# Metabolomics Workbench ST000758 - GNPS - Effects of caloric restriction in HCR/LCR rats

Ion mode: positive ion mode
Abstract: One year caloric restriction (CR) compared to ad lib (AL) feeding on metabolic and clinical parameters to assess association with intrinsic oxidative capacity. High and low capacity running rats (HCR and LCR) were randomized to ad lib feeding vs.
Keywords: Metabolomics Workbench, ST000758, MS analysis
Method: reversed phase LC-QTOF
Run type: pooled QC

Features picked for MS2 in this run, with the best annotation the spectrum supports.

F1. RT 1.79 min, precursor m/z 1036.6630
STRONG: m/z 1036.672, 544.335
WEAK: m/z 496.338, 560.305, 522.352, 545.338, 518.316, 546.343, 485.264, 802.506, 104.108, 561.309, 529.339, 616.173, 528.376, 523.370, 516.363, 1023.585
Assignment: Unassigned.

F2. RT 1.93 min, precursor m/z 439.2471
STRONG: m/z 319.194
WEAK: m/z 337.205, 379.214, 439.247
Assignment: No confident match or formula.

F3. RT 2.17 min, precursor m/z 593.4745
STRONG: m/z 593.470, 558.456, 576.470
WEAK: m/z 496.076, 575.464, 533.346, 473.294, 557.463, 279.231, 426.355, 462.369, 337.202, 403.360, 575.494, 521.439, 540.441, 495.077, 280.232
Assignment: No confident match or formula.

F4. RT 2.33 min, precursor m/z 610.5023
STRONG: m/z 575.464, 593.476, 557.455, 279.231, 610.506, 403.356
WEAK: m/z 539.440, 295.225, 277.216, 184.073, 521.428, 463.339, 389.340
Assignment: Ion C36H68NO6+, likely [M+NH4]+ of C36H64O6; structure open.
Assigned peaks: 610.506 C36H68NO6+ (precursor) | 593.476 C36H65O6+ loss of NH3 | 575.464 C36H63O5+ loss of H2O + NH3 | 557.455 C36H61O4+ loss of 2 H2O + NH3 | 403.356 C27H47O2+ | 389.340 C26H45O2+ | 279.231 C18H31O2+ | 277.216 C18H29O2+

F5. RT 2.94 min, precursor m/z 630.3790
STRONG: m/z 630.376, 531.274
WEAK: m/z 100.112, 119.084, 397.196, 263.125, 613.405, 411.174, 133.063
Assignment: Not annotated.

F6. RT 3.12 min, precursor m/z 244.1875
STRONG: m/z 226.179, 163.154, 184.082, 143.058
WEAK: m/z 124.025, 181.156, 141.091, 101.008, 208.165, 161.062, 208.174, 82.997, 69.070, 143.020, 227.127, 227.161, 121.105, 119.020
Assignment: No annotation.

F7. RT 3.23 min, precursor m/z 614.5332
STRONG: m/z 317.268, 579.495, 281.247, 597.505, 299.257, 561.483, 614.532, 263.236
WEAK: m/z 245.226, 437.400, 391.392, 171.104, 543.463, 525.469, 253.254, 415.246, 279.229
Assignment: Composition C36H72NO6+; not identified further.
Assigned peaks: 614.532 C36H72NO6+ (precursor) | 597.505 C36H69O6+ loss of NH3 | 579.495 C36H67O5+ loss of H2O + NH3 | 543.463 C32H63O6+ loss of C4H9N | 525.469 C36H61O2+ loss of H11NO4 | 437.400 C28H53O3+ | 391.392 C27H51O+ | 317.268 C18H37O4+ | 299.257 C18H35O3+ | 281.247 C18H33O2+ | 263.236 C18H31O+ | 253.254 C17H33O+ | 245.226 C18H29+

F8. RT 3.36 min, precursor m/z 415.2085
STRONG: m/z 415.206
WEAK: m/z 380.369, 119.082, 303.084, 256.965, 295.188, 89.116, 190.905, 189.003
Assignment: No confident match or formula.

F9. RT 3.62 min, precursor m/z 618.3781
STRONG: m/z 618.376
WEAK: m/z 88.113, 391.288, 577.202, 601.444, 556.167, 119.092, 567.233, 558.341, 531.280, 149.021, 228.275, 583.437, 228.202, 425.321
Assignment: Unassigned.

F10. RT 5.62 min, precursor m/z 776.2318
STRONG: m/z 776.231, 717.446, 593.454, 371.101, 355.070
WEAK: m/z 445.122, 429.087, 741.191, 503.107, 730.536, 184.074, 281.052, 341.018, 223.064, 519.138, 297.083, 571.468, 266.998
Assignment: Not annotated.

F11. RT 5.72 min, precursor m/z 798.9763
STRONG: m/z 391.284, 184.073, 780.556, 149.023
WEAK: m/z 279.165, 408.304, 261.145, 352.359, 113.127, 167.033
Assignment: No confident match or formula.
